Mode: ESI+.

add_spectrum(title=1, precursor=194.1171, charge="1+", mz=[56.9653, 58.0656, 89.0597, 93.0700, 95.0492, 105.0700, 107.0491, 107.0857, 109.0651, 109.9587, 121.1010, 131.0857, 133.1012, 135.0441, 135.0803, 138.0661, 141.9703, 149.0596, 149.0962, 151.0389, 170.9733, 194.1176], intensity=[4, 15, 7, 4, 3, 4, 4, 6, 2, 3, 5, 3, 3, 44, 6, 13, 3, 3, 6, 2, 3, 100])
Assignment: Composition C11H16NO2+; not identified further. Confidence 0.98. RT = 89 s.
Peak formulas, by exact mass: 93.0700 C7H9+ | 95.0492 C6H7O+ | 105.0700 C8H9+ | 107.0491 C7H7O+ | 107.0857 C8H11+ | 109.0651 C7H9O+ | 131.0857 C10H11+ | 135.0441 C8H7O2+ | 135.0803 C9H11O+ | 149.0596 C9H9O2+ | 149.0962 C10H13O+ | 194.1176 C11H16NO2+ (precursor)

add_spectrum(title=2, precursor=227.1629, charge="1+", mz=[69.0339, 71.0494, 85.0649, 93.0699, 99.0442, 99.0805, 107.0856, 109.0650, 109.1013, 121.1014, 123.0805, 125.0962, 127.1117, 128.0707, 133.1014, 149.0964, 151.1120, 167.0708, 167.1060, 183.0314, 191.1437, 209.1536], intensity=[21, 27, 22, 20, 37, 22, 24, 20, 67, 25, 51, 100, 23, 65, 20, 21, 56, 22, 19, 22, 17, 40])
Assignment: Likely formula C13H22O3 ([M+H]+, ion C13H23O3+). Confidence 0.97. RT = 92 s.
Peak formulas, by exact mass: 69.0339 C4H5O+ | 71.0494 C4H7O+ | 85.0649 C5H9O+ | 93.0699 C7H9+ | 99.0442 C5H7O2+ | 99.0805 C6H11O+ | 107.0856 C8H11+ | 109.0650 C7H9O+ | 109.1013 C8H13+ | 123.0805 C8H11O+ | 127.1117 C8H15O+ | 149.0964 C10H13O+ | 151.1120 C10H15O+ | 167.1060 C10H15O2+ | 191.1437 C13H19O+ | 209.1536 C13H21O2+

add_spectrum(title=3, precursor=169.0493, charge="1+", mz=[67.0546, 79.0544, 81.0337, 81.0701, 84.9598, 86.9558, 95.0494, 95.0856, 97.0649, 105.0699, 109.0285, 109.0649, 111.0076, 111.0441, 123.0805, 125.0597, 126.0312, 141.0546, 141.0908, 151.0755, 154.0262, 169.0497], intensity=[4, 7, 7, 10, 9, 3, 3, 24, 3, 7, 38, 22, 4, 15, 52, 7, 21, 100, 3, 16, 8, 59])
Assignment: Likely formula C8H8O4 ([M+H]+, ion C8H9O4+). Confidence 0.97. RT = 93 s.
Possible structures for C8H8O4 [M+H]+ (probability): 2,6-Dimethoxyquinone, COC1=CC(=O)C=C(OC)C1=O 0.18 | 2,5-Dimethoxy-1,4-benzoquinone, COC1=CC(=O)C(OC)=CC1=O 0.14 | 4,5-dimethoxycyclohexa-3,5-diene-1,2-dione, COC1=CC(=O)C(=O)C=C1OC 0.05 | 3,5-dimethoxycyclohexa-3,5-diene-1,2-dione, COC1=CC(=O)C(=O)C(OC)=C1 0.04 | other 0.59
Peak formulas, by exact mass: 79.0544 C6H7+ | 81.0337 C5H5O+ | 81.0701 C6H9+ | 109.0285 C6H5O2+ | 111.0076 C5H3O3+ | 111.0441 C6H7O2+ | 125.0597 C7H9O2+ | 126.0312 C6H6O3+• | 141.0546 C7H9O3+ | 169.0497 C8H9O4+ (precursor)

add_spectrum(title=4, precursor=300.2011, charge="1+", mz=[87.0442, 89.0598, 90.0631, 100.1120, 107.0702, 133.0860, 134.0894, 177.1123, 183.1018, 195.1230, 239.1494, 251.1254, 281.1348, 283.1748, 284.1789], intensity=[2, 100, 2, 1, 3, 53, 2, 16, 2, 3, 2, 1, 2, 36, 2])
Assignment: Hexaethylene glycol, OCCOCCOCCOCCOCCOCCO; C12H26O7, [M+NH4]+. No standard was run. Class: Organooxygen compounds. Confidence 0.94. RT = 94 s.
Possible structures for C12H26O7 [M+NH4]+ (probability): Hexaethylene glycol, OCCOCCOCCOCCOCCOCCO 0.94 | other 0.06
Peak formulas, by exact mass: 89.0598 C4H9O2+ | 283.1748 C12H27O7+

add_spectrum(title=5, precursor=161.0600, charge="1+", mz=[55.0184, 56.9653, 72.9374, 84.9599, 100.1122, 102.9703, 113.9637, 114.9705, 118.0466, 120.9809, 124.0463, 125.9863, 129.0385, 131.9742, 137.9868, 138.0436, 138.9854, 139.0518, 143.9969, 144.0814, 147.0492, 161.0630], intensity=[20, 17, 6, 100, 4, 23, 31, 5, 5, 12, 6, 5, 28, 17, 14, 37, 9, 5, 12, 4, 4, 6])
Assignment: Unassigned. RT = 95 s

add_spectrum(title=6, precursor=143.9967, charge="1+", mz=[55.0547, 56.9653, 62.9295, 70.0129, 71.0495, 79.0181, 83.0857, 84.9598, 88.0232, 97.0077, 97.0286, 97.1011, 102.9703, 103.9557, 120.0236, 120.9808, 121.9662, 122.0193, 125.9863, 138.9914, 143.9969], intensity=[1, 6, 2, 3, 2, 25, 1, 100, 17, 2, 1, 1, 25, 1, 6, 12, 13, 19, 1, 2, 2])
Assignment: No annotation. RT = 99 s

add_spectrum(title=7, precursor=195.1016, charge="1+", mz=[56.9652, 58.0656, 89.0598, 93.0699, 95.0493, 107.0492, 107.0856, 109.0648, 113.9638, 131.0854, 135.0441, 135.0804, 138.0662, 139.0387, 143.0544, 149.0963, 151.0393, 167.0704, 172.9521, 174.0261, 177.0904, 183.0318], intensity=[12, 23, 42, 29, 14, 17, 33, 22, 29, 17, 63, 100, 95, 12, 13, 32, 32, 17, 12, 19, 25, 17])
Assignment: Composition C11H15O3+; not identified further. Confidence 1.00. RT = 101 s.
Peak formulas, by exact mass: 93.0699 C7H9+ | 95.0493 C6H7O+ | 107.0492 C7H7O+ | 107.0856 C8H11+ | 109.0648 C7H9O+ | 131.0854 C10H11+ | 135.0441 C8H7O2+ | 135.0804 C9H11O+ | 139.0387 C7H7O3+ | 149.0963 C10H13O+ | 151.0393 C8H7O3+ | 167.0704 C9H11O3+ | 177.0904 C11H13O2+

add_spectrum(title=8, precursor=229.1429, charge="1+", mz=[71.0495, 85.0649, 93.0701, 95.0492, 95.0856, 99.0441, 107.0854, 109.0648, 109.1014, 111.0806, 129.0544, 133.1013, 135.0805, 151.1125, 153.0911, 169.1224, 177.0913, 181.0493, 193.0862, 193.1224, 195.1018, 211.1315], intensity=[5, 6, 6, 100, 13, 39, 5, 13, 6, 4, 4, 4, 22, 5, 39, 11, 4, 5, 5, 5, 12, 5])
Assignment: Likely formula C12H20O4 ([M+H]+, ion C12H21O4+). Confidence 0.94. RT = 101 s.
Peak formulas, by exact mass: 71.0495 C4H7O+ | 85.0649 C5H9O+ | 93.0701 C7H9+ | 95.0492 C6H7O+ | 95.0856 C7H11+ | 99.0441 C5H7O2+ | 107.0854 C8H11+ | 109.0648 C7H9O+ | 109.1014 C8H13+ | 111.0806 C7H11O+ | 129.0544 C6H9O3+ | 135.0805 C9H11O+ | 151.1125 C10H15O+ | 153.0911 C9H13O2+ | 169.1224 C10H17O2+ | 177.0913 C11H13O2+ | 193.1224 C12H17O2+ | 195.1018 C11H15O3+

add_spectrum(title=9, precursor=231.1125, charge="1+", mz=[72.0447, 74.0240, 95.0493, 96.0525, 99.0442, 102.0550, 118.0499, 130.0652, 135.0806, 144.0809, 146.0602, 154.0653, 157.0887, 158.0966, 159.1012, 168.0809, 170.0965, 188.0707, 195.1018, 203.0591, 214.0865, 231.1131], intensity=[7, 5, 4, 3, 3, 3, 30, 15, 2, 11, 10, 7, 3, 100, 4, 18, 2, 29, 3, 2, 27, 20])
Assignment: [M+H]+ of C13H14N2O2. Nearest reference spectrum Tetrahydroharman-3-carboxylic acid, c12[nH]c3ccccc3c1CC(C(=O)O)NC2C; the fit is partial, so an isomer is as likely. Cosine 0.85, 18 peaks. RT = 105 s.
Peak formulas, by exact mass: 74.0240 C2H4NO2+ | 102.0550 C4H8NO2+ | 130.0652 C9H8N+ | 144.0809 C10H10N+ | 146.0602 C9H8NO+ | 154.0653 C11H8N+ | 158.0966 C11H12N+ | 168.0809 C12H10N+ | 170.0965 C12H12N+ | 188.0707 C11H10NO2+ | 214.0865 C13H12NO2+ | 231.1131 C13H15N2O2+ (precursor)

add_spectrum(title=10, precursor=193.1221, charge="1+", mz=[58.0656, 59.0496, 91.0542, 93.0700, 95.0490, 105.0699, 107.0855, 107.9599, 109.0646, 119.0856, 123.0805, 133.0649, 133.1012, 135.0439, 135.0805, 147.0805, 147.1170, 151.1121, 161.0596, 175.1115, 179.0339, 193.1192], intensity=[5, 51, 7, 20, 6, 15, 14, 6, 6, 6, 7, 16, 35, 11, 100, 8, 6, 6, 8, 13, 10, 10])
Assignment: Composition C12H17O2+; not identified further. Confidence 1.00. RT = 108 s.
Peak formulas, by exact mass: 59.0496 C3H7O+ | 91.0542 C7H7+ | 93.0700 C7H9+ | 95.0490 C6H7O+ | 105.0699 C8H9+ | 107.0855 C8H11+ | 109.0646 C7H9O+ | 119.0856 C9H11+ | 123.0805 C8H11O+ | 133.0649 C9H9O+ | 135.0439 C8H7O2+ | 135.0805 C9H11O+ | 147.0805 C10H11O+ | 147.1170 C11H15+ | 151.1121 C10H15O+ | 175.1115 C12H15O+

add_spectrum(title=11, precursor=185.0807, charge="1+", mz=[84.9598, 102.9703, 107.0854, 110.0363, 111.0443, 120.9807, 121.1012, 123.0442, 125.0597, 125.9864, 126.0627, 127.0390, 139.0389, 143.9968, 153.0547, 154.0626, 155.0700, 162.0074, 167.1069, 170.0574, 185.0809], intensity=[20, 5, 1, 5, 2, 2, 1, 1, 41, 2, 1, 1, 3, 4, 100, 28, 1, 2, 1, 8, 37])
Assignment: Neutral formula C9H12O4 ([M+H]+); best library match 3,4,5-Trimethoxyphenol, SMILES COc1cc(O)cc(OC)c1OC. (Benzenoids / Phenols). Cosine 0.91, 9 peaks. RT = 108 s.
Peak formulas, by exact mass: 111.0443 C6H7O2+ | 123.0442 C7H7O2+ | 125.0597 C7H9O2+ | 127.0390 C6H7O3+ | 139.0389 C7H7O3+ | 153.0547 C8H9O3+ | 154.0626 C8H10O3+• | 155.0700 C8H11O3+ | 185.0809 C9H13O4+ (precursor)

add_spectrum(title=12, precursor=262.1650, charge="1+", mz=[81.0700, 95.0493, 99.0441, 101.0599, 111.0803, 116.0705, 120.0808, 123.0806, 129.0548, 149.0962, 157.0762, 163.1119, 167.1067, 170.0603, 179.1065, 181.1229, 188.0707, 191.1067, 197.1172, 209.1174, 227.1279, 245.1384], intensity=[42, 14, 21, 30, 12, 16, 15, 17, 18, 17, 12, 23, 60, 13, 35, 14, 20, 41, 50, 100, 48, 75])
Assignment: Composition C12H24NO5+; not identified further. Confidence 1.00. RT = 108 s.
Peak formulas, by exact mass: 81.0700 C6H9+ | 95.0493 C6H7O+ | 99.0441 C5H7O2+ | 101.0599 C5H9O2+ | 111.0803 C7H11O+ | 123.0806 C8H11O+ | 129.0548 C6H9O3+ | 149.0962 C10H13O+ | 163.1119 C11H15O+ | 167.1067 C10H15O2+ | 179.1065 C11H15O2+ | 181.1229 C11H17O2+ | 191.1067 C12H15O2+ | 197.1172 C11H17O3+ | 209.1174 C12H17O3+ | 227.1279 C12H19O4+ | 245.1384 C12H21O5+

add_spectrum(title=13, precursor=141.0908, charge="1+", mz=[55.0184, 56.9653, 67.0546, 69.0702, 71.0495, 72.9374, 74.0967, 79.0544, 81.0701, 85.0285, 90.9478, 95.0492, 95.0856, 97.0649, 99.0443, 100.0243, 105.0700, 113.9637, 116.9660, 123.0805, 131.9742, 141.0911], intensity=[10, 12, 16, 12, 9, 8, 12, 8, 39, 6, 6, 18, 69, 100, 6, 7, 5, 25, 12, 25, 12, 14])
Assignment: Composition C8H13O2+; not identified further. Confidence 1.00. RT = 109 s.
Peak formulas, by exact mass: 55.0184 C3H3O+ | 67.0546 C5H7+ | 69.0702 C5H9+ | 71.0495 C4H7O+ | 79.0544 C6H7+ | 81.0701 C6H9+ | 85.0285 C4H5O2+ | 95.0492 C6H7O+ | 95.0856 C7H11+ | 97.0649 C6H9O+ | 99.0443 C5H7O2+ | 105.0700 C8H9+ | 123.0805 C8H11O+ | 141.0911 C8H13O2+ (precursor)

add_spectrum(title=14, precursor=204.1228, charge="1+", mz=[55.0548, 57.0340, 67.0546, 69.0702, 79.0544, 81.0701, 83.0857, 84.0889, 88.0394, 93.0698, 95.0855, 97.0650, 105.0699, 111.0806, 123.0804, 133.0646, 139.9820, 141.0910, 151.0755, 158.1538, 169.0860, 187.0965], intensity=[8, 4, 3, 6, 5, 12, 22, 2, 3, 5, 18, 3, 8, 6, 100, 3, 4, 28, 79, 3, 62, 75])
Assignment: Composition C9H18NO4+; not identified further. Confidence 1.00. RT = 109 s.
Peak formulas, by exact mass: 55.0548 C4H7+ | 57.0340 C3H5O+ | 69.0702 C5H9+ | 79.0544 C6H7+ | 81.0701 C6H9+ | 83.0857 C6H11+ | 93.0698 C7H9+ | 95.0855 C7H11+ | 105.0699 C8H9+ | 111.0806 C7H11O+ | 123.0804 C8H11O+ | 141.0910 C8H13O2+ | 151.0755 C9H11O2+ | 169.0860 C9H13O3+ | 187.0965 C9H15O4+

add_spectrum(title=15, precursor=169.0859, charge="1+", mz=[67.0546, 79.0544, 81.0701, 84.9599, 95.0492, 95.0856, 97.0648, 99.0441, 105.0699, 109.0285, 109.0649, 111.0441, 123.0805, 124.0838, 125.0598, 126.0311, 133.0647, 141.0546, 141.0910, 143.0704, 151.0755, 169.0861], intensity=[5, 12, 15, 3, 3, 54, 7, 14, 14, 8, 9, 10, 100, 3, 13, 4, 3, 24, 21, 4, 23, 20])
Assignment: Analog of Terrein (CCCC1CC(=O)C(=O)C1=O); mass difference +14.0157, +CH2. So [M+H]+ of C9H12O3. The formula is firmer than the structure. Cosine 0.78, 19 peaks. May be an in-source fragment of scan 14. RT = 110 s.
Peak formulas, by exact mass: 67.0546 C5H7+ | 79.0544 C6H7+ | 81.0701 C6H9+ | 95.0492 C6H7O+ | 95.0856 C7H11+ | 97.0648 C6H9O+ | 99.0441 C5H7O2+ | 105.0699 C8H9+ | 109.0285 C6H5O2+ | 109.0649 C7H9O+ | 111.0441 C6H7O2+ | 123.0805 C8H11O+ | 125.0598 C7H9O2+ | 133.0647 C9H9O+ | 141.0910 C8H13O2+ | 151.0755 C9H11O2+ | 169.0861 C9H13O3+ (precursor)

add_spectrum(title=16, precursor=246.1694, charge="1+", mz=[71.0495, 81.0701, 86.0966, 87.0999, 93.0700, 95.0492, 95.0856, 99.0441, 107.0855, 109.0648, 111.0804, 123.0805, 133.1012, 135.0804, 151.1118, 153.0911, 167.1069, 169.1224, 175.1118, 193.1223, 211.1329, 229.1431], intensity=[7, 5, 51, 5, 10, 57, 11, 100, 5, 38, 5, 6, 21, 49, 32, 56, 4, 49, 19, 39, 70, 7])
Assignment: Composition C12H24NO4+; not identified further. Confidence 1.00. RT = 110 s.
Peak formulas, by exact mass: 71.0495 C4H7O+ | 81.0701 C6H9+ | 93.0700 C7H9+ | 95.0492 C6H7O+ | 95.0856 C7H11+ | 99.0441 C5H7O2+ | 107.0855 C8H11+ | 109.0648 C7H9O+ | 111.0804 C7H11O+ | 123.0805 C8H11O+ | 135.0804 C9H11O+ | 151.1118 C10H15O+ | 153.0911 C9H13O2+ | 167.1069 C10H15O2+ | 169.1224 C10H17O2+ | 175.1118 C12H15O+ | 193.1223 C12H17O2+ | 211.1329 C12H19O3+ | 229.1431 C12H21O4+

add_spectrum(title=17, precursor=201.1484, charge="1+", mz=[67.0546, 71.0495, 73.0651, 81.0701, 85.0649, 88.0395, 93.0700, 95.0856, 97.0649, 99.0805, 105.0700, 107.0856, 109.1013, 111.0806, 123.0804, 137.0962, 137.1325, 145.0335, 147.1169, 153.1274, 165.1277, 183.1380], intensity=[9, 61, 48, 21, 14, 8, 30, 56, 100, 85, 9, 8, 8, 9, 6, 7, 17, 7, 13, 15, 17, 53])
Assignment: Composition C11H21O3+; not identified further. Confidence 1.00. RT = 111 s.
Peak formulas, by exact mass: 67.0546 C5H7+ | 71.0495 C4H7O+ | 73.0651 C4H9O+ | 81.0701 C6H9+ | 85.0649 C5H9O+ | 93.0700 C7H9+ | 95.0856 C7H11+ | 97.0649 C6H9O+ | 99.0805 C6H11O+ | 105.0700 C8H9+ | 107.0856 C8H11+ | 109.1013 C8H13+ | 111.0806 C7H11O+ | 123.0804 C8H11O+ | 137.0962 C9H13O+ | 137.1325 C10H17+ | 147.1169 C11H15+ | 153.1274 C10H17O+ | 165.1277 C11H17O+ | 183.1380 C11H19O2+

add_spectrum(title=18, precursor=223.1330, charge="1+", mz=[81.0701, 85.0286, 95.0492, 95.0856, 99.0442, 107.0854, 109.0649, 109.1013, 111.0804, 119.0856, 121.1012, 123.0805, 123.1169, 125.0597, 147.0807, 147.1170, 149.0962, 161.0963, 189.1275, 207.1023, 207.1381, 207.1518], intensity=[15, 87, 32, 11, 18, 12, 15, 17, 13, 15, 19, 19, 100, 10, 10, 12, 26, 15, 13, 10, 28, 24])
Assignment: Composition C13H19O3+; not identified further. Confidence 0.99. RT = 111 s.
Peak formulas, by exact mass: 81.0701 C6H9+ | 85.0286 C4H5O2+ | 95.0492 C6H7O+ | 95.0856 C7H11+ | 99.0442 C5H7O2+ | 107.0854 C8H11+ | 109.0649 C7H9O+ | 109.1013 C8H13+ | 111.0804 C7H11O+ | 119.0856 C9H11+ | 123.0805 C8H11O+ | 123.1169 C9H15+ | 125.0597 C7H9O2+ | 147.0807 C10H11O+ | 147.1170 C11H15+ | 149.0962 C10H13O+ | 161.0963 C11H13O+ | 207.1023 C12H15O3+

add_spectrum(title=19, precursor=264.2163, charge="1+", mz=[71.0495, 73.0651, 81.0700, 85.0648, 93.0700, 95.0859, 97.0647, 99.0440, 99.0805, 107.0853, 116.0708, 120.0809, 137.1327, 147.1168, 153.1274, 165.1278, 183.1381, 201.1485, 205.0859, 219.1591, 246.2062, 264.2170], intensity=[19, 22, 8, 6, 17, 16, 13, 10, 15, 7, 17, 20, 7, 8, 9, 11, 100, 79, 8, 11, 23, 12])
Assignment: Best ion formula, uncertain: C13H30NO4+. Confidence 0.81. RT = 112 s.
Peak formulas, by exact mass: 71.0495 C4H7O+ | 73.0651 C4H9O+ | 81.0700 C6H9+ | 85.0648 C5H9O+ | 93.0700 C7H9+ | 95.0859 C7H11+ | 97.0647 C6H9O+ | 99.0440 C5H7O2+ | 99.0805 C6H11O+ | 107.0853 C8H11+ | 137.1327 C10H17+ | 147.1168 C11H15+ | 153.1274 C10H17O+ | 165.1278 C11H17O+ | 183.1381 C11H19O2+ | 201.1485 C11H21O3+ | 219.1591 C11H23O4+ | 246.2062 C13H28NO3+ | 264.2170 C13H30NO4+ (precursor)

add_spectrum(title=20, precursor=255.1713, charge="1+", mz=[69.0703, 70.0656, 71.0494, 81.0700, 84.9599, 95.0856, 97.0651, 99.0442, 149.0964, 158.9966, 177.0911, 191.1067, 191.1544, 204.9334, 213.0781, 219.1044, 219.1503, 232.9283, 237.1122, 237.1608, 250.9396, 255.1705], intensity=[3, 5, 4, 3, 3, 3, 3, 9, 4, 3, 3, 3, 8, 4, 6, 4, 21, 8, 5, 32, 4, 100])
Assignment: Composition C13H23N2O3+; not identified further. Confidence 0.96. RT = 112 s.
Peak formulas, by exact mass: 69.0703 C5H9+ | 70.0656 C4H8N+ | 71.0494 C4H7O+ | 81.0700 C6H9+ | 95.0856 C7H11+ | 97.0651 C6H9O+ | 99.0442 C5H7O2+ | 149.0964 C10H13O+ | 177.0911 C11H13O2+ | 191.1067 C12H15O2+ | 191.1544 C12H19N2+ | 219.1503 C13H19N2O+ | 237.1608 C13H21N2O2+ | 255.1705 C13H23N2O3+ (precursor)

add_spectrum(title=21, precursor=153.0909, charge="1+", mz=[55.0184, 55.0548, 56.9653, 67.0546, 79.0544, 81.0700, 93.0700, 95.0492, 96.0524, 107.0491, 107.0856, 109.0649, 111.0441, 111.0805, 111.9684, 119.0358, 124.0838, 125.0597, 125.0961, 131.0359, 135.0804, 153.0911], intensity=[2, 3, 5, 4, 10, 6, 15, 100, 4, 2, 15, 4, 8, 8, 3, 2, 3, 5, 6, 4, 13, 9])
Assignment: Composition C9H13O2+; not identified further. Confidence 1.00. RT = 116 s.
Peak formulas, by exact mass: 79.0544 C6H7+ | 81.0700 C6H9+ | 93.0700 C7H9+ | 95.0492 C6H7O+ | 107.0856 C8H11+ | 109.0649 C7H9O+ | 111.0441 C6H7O2+ | 111.0805 C7H11O+ | 125.0597 C7H9O2+ | 135.0804 C9H11O+ | 153.0911 C9H13O2+ (precursor)

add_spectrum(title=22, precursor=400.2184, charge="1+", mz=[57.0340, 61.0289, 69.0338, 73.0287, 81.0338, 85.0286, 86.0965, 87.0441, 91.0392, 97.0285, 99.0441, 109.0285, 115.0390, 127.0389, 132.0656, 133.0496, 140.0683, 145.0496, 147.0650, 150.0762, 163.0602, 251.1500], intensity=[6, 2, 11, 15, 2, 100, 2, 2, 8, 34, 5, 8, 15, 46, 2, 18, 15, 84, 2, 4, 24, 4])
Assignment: Likely formula C16H30O10 ([M+NH4]+, ion C16H34NO10+). Class: Fatty Acyls. Confidence 0.98. RT = 116 s.
Possible structures for C16H30O10 [M+NH4]+ (probability): CC(C)CCOC1OC(COC2OCC(O)C(O)C2O)C(O)C(O)C1O 0.10 | CCCCCOC1OC(COC2OCC(O)C(O)C2O)C(O)C(O)C1O (in silico) 0.08 | other 0.82
Peak formulas, by exact mass: 57.0340 C3H5O+ | 69.0338 C4H5O+ | 73.0287 C3H5O2+ | 85.0286 C4H5O2+ | 91.0392 C3H7O3+ | 97.0285 C5H5O2+ | 99.0441 C5H7O2+ | 109.0285 C6H5O2+ | 115.0390 C5H7O3+ | 127.0389 C6H7O3+ | 133.0496 C5H9O4+ | 145.0496 C6H9O4+ | 163.0602 C6H11O5+ | 251.1500 C11H23O6+

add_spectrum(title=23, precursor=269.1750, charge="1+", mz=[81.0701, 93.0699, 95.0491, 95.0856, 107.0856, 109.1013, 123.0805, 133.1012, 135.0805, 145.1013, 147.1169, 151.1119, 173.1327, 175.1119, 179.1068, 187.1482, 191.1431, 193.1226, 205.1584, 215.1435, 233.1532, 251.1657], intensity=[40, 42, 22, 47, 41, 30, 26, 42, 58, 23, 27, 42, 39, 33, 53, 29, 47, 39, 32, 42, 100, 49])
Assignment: No annotation. RT = 116 s

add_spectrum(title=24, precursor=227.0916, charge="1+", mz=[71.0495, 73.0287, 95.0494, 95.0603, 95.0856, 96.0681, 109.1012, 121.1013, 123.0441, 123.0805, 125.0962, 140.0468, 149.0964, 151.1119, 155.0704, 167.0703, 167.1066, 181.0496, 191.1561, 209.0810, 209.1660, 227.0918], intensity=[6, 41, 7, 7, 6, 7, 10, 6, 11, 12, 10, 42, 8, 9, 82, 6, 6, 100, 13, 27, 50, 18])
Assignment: Likely formula C11H14O5 ([M+H]+, ion C11H15O5+). Class: Organooxygen compounds. Confidence 0.95. RT = 117 s.
Possible structures for C11H14O5 [M+H]+ (probability): COc1cc(C(=O)CCO)cc(OC)c1O 0.22 | other 0.78
Peak formulas, by exact mass: 71.0495 C4H7O+ | 73.0287 C3H5O2+ | 95.0494 C6H7O+ | 95.0856 C7H11+ | 109.1012 C8H13+ | 123.0441 C7H7O2+ | 123.0805 C8H11O+ | 140.0468 C7H8O3+• | 149.0964 C10H13O+ | 155.0704 C8H11O3+ | 167.0703 C9H11O3+ | 181.0496 C9H9O4+ | 209.0810 C11H13O4+ | 227.0918 C11H15O5+ (precursor)

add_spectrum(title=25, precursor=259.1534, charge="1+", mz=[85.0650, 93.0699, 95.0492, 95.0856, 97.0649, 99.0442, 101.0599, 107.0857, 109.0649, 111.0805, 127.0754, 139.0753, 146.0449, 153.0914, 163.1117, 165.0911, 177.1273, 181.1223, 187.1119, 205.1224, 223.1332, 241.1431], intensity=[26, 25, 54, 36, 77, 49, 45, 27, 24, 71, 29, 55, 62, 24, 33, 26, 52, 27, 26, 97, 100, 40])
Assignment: Composition C13H23O5+; not identified further. Confidence 0.99. RT = 118 s.
Peak formulas, by exact mass: 85.0650 C5H9O+ | 93.0699 C7H9+ | 95.0492 C6H7O+ | 95.0856 C7H11+ | 97.0649 C6H9O+ | 99.0442 C5H7O2+ | 101.0599 C5H9O2+ | 107.0857 C8H11+ | 109.0649 C7H9O+ | 111.0805 C7H11O+ | 127.0754 C7H11O2+ | 139.0753 C8H11O2+ | 153.0914 C9H13O2+ | 163.1117 C11H15O+ | 165.0911 C10H13O2+ | 177.1273 C12H17O+ | 181.1223 C11H17O2+ | 187.1119 C13H15O+ | 205.1224 C13H17O2+ | 223.1332 C13H19O3+ | 241.1431 C13H21O4+

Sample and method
Sample origin: Homo sapiens
Acquired on: Q Exactive
Study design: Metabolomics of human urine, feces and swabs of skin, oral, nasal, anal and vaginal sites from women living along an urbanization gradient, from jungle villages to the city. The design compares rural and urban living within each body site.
Material: nasal cavity
Method: C18 positive ESI, Q Exactive
Clinical group: healthy
Extract: ethanol-water (9:1)
Title: Amerindians UrbanizationGradient
